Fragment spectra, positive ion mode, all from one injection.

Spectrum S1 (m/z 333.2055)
Strong: [315.195 [C20H27O3+ loss of H2O] / 333.206 [C20H29O4+ precursor]]
Medium: [95.085 [C7H11+] / 119.085 [C9H11+] / 121.101 [C9H13+] / 133.101 [C10H13+] / 157.101 [C12H13+] / 251.179 [C19H23+ loss of CH6O4] / 269.190 [C19H25O+ loss of CH2O2 + H2O] / 287.200 [C19H27O2+ loss of CH2O2]]
Weak: [105.070 [C8H9+] / 107.085 [C8H11+] / 109.101 [C8H13+] / 131.085 [C10H11+] / 143.085 [C11H11+] / 145.101 [C11H13+] / 147.081 [C10H11O+] / 147.117 [C11H15+]]
Interpretation: Likely formula C20H28O4 ([M+H]+, ion C20H29O4+). (p = 0.91). Observed at 3.4 min.

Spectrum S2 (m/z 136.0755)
Strong: [136.076 [C8H10NO+ precursor]]
Medium: [91.054 [C7H7+ loss of CH3NO] / 93.070 [C7H9+ loss of HNCO]]
Weak: [53.039 [C4H5+ loss of C4H5NO] / 67.055 [C5H7+ loss of C3H3NO] / 70.942 / 79.054 [C6H7+ loss of C2H3NO] / 81.033 [C5H5O+ loss of C3H5N] / 81.070 [C6H9+ loss of C2HNO] / 93.057 / 95.049 [C6H7O+ loss of C2H3N] / 95.086 / 107.086 / 108.081 [C7H10N+ loss of CO] / 109.065 [C7H9O+ loss of HCN] / 109.101 / 119.086 / 126.055]
Interpretation: Composition C8H10NO+; not identified further. (p = 1.00). Observed at 3.4 min.

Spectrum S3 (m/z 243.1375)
Strong: [95.085 [C7H11+] / 109.101 [C8H13+] / 121.065 [C8H9O+] / 133.101 [C10H13+] / 147.080 [C10H11O+ loss of C6H8O] / 147.117 [C11H15+ loss of C5H4O2] / 161.097 [C11H13O+ loss of C5H6O] / 183.117 [C14H15+ loss of C2H4O2] / 197.132 [C15H17+ loss of CH2O2] / 224.200 / 243.137 [C16H19O2+ precursor]]
Medium: [69.070 [C5H9+] / 81.070 [C6H9+] / 105.070 [C8H9+] / 119.086 [C9H11+] / 187.147 / 225.128 [C16H17O+ loss of H2O] / 225.204]
Interpretation: Composition C16H19O2+; not identified further. (p = 1.00). Observed at 3.5 min.

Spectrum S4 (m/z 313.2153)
Strong: [267.175 [C19H23O+ loss of C2H6O] / 313.216 [C21H29O2+ precursor]]
Medium: [81.070 [C6H9+] / 83.086 [C6H11+] / 93.070 [C7H9+] / 95.086 [C7H11+] / 107.086 [C8H11+] / 119.086 [C9H11+] / 121.101 [C9H13+] / 133.101 [C10H13+] / 145.065 [C10H9O+] / 145.101 [C11H13+] / 171.116 [C13H15+] / 199.148 [C15H19+] / 209.078 / 213.073 / 249.164 [C19H21+ loss of C2H8O2] / 295.204 [C21H27O+ loss of H2O]]
Interpretation: Composition C21H29O2+; not identified further. (p = 1.00). Observed at 3.5 min.

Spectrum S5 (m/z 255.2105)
Strong: [255.211 [C19H27+ precursor]]
Medium: [145.101 [C11H13+] / 147.117 [C11H15+] / 159.117 [C12H15+ loss of C7H12]]
Weak: [81.070 [C6H9+] / 93.070 [C7H9+] / 95.086 [C7H11+] / 105.070 [C8H9+] / 107.086 [C8H11+] / 109.101 [C8H13+] / 119.086 [C9H11+] / 121.101 [C9H13+] / 131.086 [C10H11+] / 133.101 [C10H13+] / 161.132 [C12H17+ loss of C7H10] / 173.133 [C13H17+ loss of C6H10] / 199.147 [C15H19+ loss of C4H8] / 227.180 [C17H23+ loss of C2H4]]
Interpretation: Composition C19H27+; not identified further. Likely class: Steroids and steroid derivatives. (p = 1.00). Observed at 3.5 min.

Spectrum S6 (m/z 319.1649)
Strong: [148.076 [C9H10NO+] / 166.086 [C9H12NO2+] / 194.081 [C10H12NO3+]]
Medium: [273.159 [C16H21N2O2+ loss of CH2O2] / 301.154 [C17H21N2O3+ loss of H2O]]
Weak: [95.086 / 106.065 / 124.076 [C7H10NO+] / 126.091 / 136.076 [C8H10NO+] / 138.091 [C8H12NO+] / 150.092 / 167.089 / 176.071 / 231.150 [C14H19N2O+ loss of C3H4O3] / 259.144 / 291.170 [C16H23N2O3+ loss of CO]]
Interpretation: Likely formula C17H22N2O4 ([M+H]+, ion C17H23N2O4+). (p = 0.93). Observed at 3.5 min.

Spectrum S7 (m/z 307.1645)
Strong: [122.060 [C7H8NO+] / 138.091 [C8H12NO+] / 150.055 [C8H8NO2+] / 272.128 [C16H18NO3+ loss of H2O + NH3] / 289.154 [C16H21N2O3+ loss of H2O]]
Medium: [95.086 [C7H11+] / 97.065 [C6H9O+] / 108.044 [C6H6NO+] / 140.107 [C8H14NO+] / 152.070 [C8H10NO2+] / 164.070 [C9H10NO2+] / 230.118 [C14H16NO2+ loss of C2H7NO2] / 244.133 [C15H18NO2+ loss of CH5NO2] / 290.135 / 307.160]
Weak: [181.105 / 216.102 [C13H14NO2+ loss of C3H9NO2] / 289.180]
Interpretation: Composition C16H23N2O4+; not identified further. (p = 0.98). Observed at 3.5 min.

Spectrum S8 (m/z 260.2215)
Strong: [224.201 [C14H26NO+ loss of 2 H2O] / 242.211 [C14H28NO2+ loss of H2O] / 260.222 [C14H30NO3+ precursor]]
Medium: [81.070 [C6H9+] / 83.086 [C6H11+] / 95.085 [C7H11+] / 119.085 [C9H11+] / 133.101 [C10H13+] / 215.180]
Weak: [69.070 [C5H9+] / 107.085 [C8H11+] / 109.101 [C8H13+] / 147.116 [C11H15+] / 189.164 [C14H21+ loss of H9NO3] / 197.133 / 201.127 / 215.143 / 243.137]
Interpretation: Likely formula C14H29NO3 ([M+H]+, ion C14H30NO3+). (p = 0.97). Observed at 3.5 min.

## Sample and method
Species: Rattus norvegicus
Instrument: Q Exactive
Preparation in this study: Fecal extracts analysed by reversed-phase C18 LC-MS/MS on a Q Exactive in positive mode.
Sample: setting: chronic disruption of rhythms; material: feces; treatment: prebiotic diet
Dataset: ONR Primary - Rat - fecal
